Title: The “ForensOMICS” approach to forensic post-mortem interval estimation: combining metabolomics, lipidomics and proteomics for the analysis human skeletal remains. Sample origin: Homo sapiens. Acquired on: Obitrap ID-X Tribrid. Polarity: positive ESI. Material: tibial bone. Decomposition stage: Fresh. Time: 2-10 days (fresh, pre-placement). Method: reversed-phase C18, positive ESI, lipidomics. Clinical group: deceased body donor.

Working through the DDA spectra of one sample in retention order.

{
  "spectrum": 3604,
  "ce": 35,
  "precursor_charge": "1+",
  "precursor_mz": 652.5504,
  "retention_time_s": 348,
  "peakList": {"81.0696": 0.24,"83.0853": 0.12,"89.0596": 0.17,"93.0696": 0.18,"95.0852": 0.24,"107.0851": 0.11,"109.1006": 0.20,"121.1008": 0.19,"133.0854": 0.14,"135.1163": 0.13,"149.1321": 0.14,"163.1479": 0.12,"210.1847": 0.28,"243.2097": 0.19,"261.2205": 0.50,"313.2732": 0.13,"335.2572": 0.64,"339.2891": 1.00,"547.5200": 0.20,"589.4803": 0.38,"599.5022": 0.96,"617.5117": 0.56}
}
The ion is C39H74NO6+. Confidence 0.92.
Assigned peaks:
  81.0696 C6H9+
  83.0853 C6H11+
  93.0696 C7H9+
  95.0852 C7H11+
  107.0851 C8H11+
  109.1006 C8H13+
  121.1008 C9H13+
  135.1163 C10H15+
  149.1321 C11H17+
  163.1479 C12H19+
  210.1847 C13H24NO+
  243.2097 C18H27+
  261.2205 C18H29O+
  313.2732 C19H37O3+
  335.2572 C21H35O3+
  339.2891 C21H39O3+
  589.4803 C37H65O5+ (loss of C2H9NO)
  599.5022 C39H67O4+ (loss of 2 H2O + NH3)
  617.5117 C39H69O5+ (loss of H2O + NH3)

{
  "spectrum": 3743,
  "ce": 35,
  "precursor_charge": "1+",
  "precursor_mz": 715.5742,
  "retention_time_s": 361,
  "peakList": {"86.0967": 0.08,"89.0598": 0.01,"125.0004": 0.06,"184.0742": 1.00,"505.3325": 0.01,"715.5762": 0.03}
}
sphingomyelin; SM 35:2;O2; C40H79N2O6P; [M+H]+.
Assigned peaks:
  86.0967 C5H12N+
  125.0004 C2H6O4P+
  184.0742 C12H10NO+
  715.5762 precursor

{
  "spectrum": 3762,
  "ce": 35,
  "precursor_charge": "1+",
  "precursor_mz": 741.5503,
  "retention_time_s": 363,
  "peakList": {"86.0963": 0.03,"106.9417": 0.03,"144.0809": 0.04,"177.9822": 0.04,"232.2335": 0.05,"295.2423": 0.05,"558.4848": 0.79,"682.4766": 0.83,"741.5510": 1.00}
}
C39H79N2NaO7P+; most likely C39H79N2O7P as [M+Na]+. No structure assigned. Confidence 0.95.
Assigned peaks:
  144.0809 C10H10N+
  295.2423 C22H31+
  682.4766 C36H70NNaO7P+ (loss of C3H9N)
  741.5510 precursor

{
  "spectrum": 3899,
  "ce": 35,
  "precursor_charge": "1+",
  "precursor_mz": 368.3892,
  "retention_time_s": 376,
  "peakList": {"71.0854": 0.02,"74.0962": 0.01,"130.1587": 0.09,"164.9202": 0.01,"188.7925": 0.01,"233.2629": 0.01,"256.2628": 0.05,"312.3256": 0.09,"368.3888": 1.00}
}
C24H50NO+; most likely C24H49NO as [M+H]+. No structure assigned. Confidence 0.96.
Chance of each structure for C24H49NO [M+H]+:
  N,N-dibutylhexadecanamide, CCCCCCCCCCCCCCCC(=O)N(CCCC)CCCC (0.50)
  other (0.50)
Assigned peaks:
  71.0854 C5H11+
  74.0962 C4H12N+
  130.1587 C8H20N+
  256.2628 C16H34NO+ (loss of C8H16)
  312.3256 C20H42NO+ (loss of C4H8)
  368.3888 precursor

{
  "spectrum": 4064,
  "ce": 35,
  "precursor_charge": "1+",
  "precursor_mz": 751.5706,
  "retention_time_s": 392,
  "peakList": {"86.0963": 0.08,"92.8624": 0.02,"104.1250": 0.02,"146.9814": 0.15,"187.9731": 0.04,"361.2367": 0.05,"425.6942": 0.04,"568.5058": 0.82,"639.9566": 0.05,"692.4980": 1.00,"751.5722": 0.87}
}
Lipid SM 36:2;O2 (C41H81N2O6P, [M+Na]+); chains and positions are not fixed. Confidence 0.99.
Assigned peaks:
  86.0963 C5H12N+
  146.9814 C2H5NaO4P+
  187.9731 C5H3NO5P+
  692.4980 C38H72NNaO6P+ (loss of C3H9N)
  751.5722 precursor

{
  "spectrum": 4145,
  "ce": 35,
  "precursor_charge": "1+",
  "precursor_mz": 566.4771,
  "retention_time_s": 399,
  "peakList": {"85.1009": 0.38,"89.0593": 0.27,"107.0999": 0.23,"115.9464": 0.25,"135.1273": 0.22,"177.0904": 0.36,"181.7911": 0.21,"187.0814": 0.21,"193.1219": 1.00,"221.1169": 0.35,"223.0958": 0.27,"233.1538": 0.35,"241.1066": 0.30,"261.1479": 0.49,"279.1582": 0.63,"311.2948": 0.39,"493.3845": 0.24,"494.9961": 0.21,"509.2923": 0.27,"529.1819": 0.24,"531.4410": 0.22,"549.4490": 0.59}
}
Best ion formula, uncertain: C34H64NO5+. Confidence 0.82.
Assigned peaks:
  85.1009 C6H13+
  177.0904 C11H13O2+
  193.1219 C12H17O2+
  221.1169 C13H17O3+
  223.0958 C12H15O4+
  233.1538 C15H21O2+
  241.1066 C12H17O5+
  261.1479 C16H21O3+
  279.1582 C16H23O4+
  311.2948 C20H39O2+
  531.4410 C34H59O4+ (loss of H2O + NH3)
  549.4490 C34H61O5+ (loss of NH3)

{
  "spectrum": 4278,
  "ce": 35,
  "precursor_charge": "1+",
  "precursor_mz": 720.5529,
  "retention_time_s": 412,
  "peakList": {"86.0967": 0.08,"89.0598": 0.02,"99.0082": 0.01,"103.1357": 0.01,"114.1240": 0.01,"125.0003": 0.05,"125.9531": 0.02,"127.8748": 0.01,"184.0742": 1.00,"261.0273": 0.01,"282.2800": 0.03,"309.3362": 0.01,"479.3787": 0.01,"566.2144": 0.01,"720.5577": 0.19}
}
PC 31:0, C39H78NO8P, [M+H]+; phosphatidylcholine by its class-specific fragments. Sum composition; the individual chains are not resolved.
Assigned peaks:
  86.0967 C5H12N+
  125.0003 C2H6O4P+
  184.0742 C12H10NO+
  720.5577 precursor

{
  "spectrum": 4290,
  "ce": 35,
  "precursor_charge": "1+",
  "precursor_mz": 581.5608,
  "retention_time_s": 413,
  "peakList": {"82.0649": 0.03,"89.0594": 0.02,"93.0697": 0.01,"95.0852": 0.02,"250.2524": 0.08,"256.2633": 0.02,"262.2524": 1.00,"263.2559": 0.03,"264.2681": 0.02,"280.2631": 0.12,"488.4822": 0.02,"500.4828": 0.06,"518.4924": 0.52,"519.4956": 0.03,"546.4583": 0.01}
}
C36H73N2O3+; most likely C36H69NO3 as [M+NH4]+. No structure assigned. Confidence 0.95.
Assigned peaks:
  250.2524 C17H32N+
  262.2524 C18H32N+
  280.2631 C18H34NO+
  500.4828 C34H62NO+ (loss of C2H11NO2)
  518.4924 C34H64NO2+ (loss of C2H9NO)

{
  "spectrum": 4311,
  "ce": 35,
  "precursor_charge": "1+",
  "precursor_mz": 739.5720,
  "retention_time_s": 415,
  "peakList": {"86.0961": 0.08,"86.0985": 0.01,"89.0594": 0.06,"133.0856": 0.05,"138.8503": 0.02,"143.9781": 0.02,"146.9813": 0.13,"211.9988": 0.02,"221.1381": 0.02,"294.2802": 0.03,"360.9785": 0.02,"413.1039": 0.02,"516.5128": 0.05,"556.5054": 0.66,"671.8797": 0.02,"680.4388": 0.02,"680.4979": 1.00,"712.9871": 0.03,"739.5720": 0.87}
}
C40H81N2NaO6P+; most likely C40H81N2O6P as [M+Na]+. No structure assigned. Confidence 0.97.
Assigned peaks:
  86.0961 C5H12N+
  146.9813 C2H5NaO4P+
  516.5128 C35H66NO+
  680.4979 C37H72NNaO6P+ (loss of C3H9N)
  739.5720 precursor

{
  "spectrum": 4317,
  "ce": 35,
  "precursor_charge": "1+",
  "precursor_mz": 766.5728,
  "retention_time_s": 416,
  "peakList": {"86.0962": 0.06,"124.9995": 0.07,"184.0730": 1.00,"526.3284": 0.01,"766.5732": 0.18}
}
The ion is C44H81NO7P+. Confidence 1.00.
Assigned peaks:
  86.0962 C5H12N+
  124.9995 C2H6O4P+
  184.0730 C5H15NO4P+
  766.5732 precursor

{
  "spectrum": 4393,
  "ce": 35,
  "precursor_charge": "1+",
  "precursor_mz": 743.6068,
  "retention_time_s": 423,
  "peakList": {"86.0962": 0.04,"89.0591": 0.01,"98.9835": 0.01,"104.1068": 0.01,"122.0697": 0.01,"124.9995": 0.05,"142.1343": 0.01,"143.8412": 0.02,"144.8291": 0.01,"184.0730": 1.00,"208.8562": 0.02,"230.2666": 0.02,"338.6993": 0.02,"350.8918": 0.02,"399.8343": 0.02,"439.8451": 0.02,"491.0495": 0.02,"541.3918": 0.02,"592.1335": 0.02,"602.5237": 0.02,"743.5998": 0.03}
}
SM 37:2;O2, C42H83N2O6P, [M+H]+; sphingomyelin by its class-specific fragments. Only the total of carbons and double bonds is known.
Assigned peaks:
  86.0962 C5H12N+
  124.9995 C2H6O4P+
  184.0730 C5H15NO4P+
  743.5998 precursor

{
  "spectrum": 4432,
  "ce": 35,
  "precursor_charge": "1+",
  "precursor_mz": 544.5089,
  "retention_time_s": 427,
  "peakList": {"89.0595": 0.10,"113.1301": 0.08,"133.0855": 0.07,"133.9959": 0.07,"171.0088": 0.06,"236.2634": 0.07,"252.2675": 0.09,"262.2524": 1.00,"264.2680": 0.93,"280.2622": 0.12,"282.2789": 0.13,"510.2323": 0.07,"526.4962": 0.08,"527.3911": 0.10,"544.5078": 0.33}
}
The ion is C36H66NO2+. Confidence 1.00.
Assigned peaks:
  252.2675 C17H34N+
  262.2524 C18H32N+
  264.2680 C18H34N+
  280.2622 C18H34NO+
  282.2789 C18H36NO+
  526.4962 C36H64NO+ (loss of H2O)
  544.5078 precursor

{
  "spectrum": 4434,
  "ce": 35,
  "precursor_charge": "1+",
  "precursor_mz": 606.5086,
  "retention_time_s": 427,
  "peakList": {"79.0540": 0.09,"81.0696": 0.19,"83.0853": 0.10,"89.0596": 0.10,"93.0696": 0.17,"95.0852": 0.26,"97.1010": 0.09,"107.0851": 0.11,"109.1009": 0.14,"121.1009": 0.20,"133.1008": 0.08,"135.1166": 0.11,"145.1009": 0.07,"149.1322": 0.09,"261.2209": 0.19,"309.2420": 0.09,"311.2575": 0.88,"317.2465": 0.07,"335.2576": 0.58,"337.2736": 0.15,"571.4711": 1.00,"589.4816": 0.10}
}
Level 3: DG 16:1_18:3 | C37H64O5 | [M+NH4]+. Double-bond positions are not determined.
Assigned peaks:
  79.0540 C6H7+
  81.0696 C6H9+
  83.0853 C6H11+
  93.0696 C7H9+
  95.0852 C7H11+
  97.1010 C7H13+
  107.0851 C8H11+
  109.1009 C8H13+
  121.1009 C9H13+
  135.1166 C10H15+
  145.1009 C11H13+
  149.1322 C11H17+
  261.2209 C18H29O+
  309.2420 C19H33O3+
  311.2575 C19H35O3+
  317.2465 C21H33O2+
  335.2576 C21H35O3+
  337.2736 C21H37O3+
  571.4711 C37H63O4+ (loss of H2O + NH3)
  589.4816 C37H65O5+ (loss of NH3)

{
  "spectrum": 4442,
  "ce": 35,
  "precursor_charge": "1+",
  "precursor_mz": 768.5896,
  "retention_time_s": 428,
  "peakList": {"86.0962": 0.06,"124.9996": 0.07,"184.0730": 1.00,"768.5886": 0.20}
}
The ion is C44H83NO7P+. Confidence 0.96.
Assigned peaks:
  86.0962 C5H12N+
  124.9996 C2H6O4P+
  184.0730 C5H15NO4P+
  768.5886 precursor

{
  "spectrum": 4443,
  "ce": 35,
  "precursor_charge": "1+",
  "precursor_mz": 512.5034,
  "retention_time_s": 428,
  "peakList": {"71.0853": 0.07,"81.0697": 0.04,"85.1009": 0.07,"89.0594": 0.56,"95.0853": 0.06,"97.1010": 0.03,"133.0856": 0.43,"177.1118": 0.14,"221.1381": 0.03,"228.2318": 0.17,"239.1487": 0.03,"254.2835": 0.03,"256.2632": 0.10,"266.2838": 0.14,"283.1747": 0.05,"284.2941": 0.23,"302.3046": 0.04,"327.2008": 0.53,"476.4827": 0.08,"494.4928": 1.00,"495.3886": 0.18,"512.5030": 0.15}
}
C32H66NO3+; most likely C32H65NO3 as [M+H]+. No structure assigned. Class: Sphingolipids. Confidence 0.99.
Assigned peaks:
  71.0853 C5H11+
  85.1009 C6H13+
  95.0853 C7H11+
  228.2318 C14H30NO+
  256.2632 C16H34NO+
  266.2838 C18H36N+
  284.2941 C18H38NO+
  476.4827 C32H62NO+ (loss of 2 H2O)
  494.4928 C32H64NO2+ (loss of H2O)
  512.5030 precursor

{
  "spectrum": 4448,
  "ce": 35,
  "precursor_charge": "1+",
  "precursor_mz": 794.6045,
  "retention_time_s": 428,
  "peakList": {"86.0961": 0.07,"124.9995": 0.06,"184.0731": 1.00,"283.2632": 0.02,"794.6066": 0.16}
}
C46H85NO7P+; most likely C46H84NO7P as [M+H]+. No structure assigned. Class: Glycerophospholipids. Confidence 0.96.
Assigned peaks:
  86.0961 C5H12N+
  124.9995 C2H6O4P+
  184.0731 C5H15NO4P+
  794.6066 precursor

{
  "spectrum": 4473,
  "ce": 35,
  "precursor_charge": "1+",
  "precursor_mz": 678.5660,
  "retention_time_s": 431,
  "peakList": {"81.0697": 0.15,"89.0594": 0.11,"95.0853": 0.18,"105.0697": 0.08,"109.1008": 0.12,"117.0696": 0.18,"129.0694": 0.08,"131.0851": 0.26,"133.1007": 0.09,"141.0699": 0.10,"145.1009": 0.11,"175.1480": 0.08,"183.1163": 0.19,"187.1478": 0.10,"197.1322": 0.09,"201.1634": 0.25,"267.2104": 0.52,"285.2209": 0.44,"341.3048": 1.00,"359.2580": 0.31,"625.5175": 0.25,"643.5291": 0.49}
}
Best ion formula, uncertain: C41H76NO6+.
Assigned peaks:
  81.0697 C6H9+
  95.0853 C7H11+
  105.0697 C8H9+
  109.1008 C8H13+
  117.0696 C9H9+
  129.0694 C10H9+
  131.0851 C10H11+
  141.0699 C11H9+
  145.1009 C11H13+
  175.1480 C13H19+
  183.1163 C14H15+
  187.1478 C14H19+
  197.1322 C15H17+
  201.1634 C15H21+
  267.2104 C20H27+
  285.2209 C20H29O+
  341.3048 C21H41O3+
  359.2580 C23H35O3+
  625.5175 C41H69O4+ (loss of 2 H2O + NH3)
  643.5291 C41H71O5+ (loss of H2O + NH3)

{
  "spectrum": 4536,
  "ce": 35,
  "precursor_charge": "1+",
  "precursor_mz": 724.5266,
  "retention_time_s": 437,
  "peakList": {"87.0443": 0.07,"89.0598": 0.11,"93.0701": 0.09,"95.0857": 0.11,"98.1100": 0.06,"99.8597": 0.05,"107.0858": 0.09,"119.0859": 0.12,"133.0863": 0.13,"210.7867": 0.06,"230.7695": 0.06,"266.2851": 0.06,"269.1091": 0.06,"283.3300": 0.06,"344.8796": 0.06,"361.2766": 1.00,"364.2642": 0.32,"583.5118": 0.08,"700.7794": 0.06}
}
Lipid PE O-36:5 (C41H74NO7P, [M+H]+); chains and positions are not fixed. Confidence 1.00.
Assigned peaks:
  87.0443 C4H7O2+
  93.0701 C7H9+
  95.0857 C7H11+
  107.0858 C8H11+
  119.0859 C9H11+
  361.2766 C26H35N+•

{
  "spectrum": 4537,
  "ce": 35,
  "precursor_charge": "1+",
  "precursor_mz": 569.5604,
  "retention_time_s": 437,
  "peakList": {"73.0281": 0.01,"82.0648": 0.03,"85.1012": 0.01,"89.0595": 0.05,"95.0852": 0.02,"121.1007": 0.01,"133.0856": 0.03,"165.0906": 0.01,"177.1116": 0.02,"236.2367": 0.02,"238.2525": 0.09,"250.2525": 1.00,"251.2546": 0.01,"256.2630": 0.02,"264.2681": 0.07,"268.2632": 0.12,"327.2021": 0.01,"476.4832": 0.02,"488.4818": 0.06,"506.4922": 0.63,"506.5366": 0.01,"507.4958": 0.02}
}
C35H73N2O3+; most likely C35H69NO3 as [M+NH4]+. No structure assigned. Confidence 0.92.
Assigned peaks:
  238.2525 C16H32N+
  250.2525 C17H32N+
  264.2681 C18H34N+
  268.2632 C17H34NO+
  488.4818 C33H62NO+ (loss of C2H11NO2)
  506.4922 C33H64NO2+ (loss of C2H9NO)

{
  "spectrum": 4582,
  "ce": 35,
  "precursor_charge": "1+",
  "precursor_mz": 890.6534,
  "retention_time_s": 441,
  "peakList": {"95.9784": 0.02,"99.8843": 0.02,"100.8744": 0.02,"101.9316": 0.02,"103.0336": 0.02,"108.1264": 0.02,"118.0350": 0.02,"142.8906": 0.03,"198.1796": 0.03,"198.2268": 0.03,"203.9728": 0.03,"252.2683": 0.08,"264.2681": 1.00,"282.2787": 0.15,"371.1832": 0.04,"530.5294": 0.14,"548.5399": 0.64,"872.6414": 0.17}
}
C48H92NO13+; most likely C48H91NO13 as [M+H]+. No structure assigned. Confidence 0.95.
Assigned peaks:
  252.2683 C17H34N+
  264.2681 C18H34N+
  282.2787 C18H36NO+
  530.5294 C36H68NO+
  548.5399 C36H70NO2+
  872.6414 C48H90NO12+ (loss of H2O)

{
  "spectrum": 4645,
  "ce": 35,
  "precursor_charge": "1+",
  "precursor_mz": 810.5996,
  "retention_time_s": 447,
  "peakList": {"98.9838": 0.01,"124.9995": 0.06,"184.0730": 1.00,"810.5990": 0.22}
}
C46H85NO8P+; most likely C46H84NO8P as [M+H]+. No structure assigned. Confidence 0.93.
Assigned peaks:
  124.9995 C2H6O4P+
  184.0730 C5H15NO4P+
  810.5990 precursor

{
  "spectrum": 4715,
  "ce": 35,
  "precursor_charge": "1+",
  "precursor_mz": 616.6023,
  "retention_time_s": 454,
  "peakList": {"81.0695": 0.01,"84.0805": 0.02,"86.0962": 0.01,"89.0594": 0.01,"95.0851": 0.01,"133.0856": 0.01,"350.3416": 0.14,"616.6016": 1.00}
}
The ion is C41H78NO2+. Confidence 0.99.
Assigned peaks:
  84.0805 C5H10N+
  86.0962 C5H12N+
  350.3416 C23H44NO+
  616.6016 precursor

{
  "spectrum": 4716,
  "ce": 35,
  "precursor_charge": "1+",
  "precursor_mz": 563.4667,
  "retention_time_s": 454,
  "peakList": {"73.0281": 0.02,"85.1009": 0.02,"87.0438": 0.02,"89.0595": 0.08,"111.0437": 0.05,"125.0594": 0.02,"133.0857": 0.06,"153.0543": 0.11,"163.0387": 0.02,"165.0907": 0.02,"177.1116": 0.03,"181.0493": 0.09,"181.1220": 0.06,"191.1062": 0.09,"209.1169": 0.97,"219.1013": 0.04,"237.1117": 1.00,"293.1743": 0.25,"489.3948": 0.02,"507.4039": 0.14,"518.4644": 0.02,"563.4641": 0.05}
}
The ion is C35H63O5+. Confidence 0.98.
Assigned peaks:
  111.0437 C6H7O2+
  153.0543 C8H9O3+
  181.0493 C9H9O4+
  181.1220 C11H17O2+
  191.1062 C12H15O2+
  209.1169 C12H17O3+
  237.1117 C13H17O4+
  293.1743 C17H25O4+
  507.4039 C31H55O5+ (loss of C4H8)
  563.4641 precursor

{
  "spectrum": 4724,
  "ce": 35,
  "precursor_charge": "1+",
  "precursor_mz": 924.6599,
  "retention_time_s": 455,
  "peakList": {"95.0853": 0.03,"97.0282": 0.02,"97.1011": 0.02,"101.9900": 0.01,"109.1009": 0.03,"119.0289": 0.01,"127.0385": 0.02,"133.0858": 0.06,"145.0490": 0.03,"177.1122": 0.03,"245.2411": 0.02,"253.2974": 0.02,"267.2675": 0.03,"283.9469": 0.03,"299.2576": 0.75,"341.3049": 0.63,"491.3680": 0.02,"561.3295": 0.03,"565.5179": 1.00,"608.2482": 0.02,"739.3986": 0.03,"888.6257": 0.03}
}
[M+NH4]+ of DGDG 15:0_18:0, C48H90O15 (rule-based lipid annotation). Branching and the place of the chain on the backbone are not determined.
Assigned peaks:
  299.2576 C18H35O3+
  341.3049 C21H41O3+
  565.5179 C36H69O4+

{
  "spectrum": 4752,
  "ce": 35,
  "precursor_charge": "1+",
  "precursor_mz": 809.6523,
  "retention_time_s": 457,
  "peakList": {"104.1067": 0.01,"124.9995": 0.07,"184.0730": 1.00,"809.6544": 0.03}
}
The ion is C47H90N2O6P+. Confidence 0.96.
Assigned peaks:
  124.9995 C2H6O4P+
  184.0730 C5H15NO4P+
  809.6544 precursor
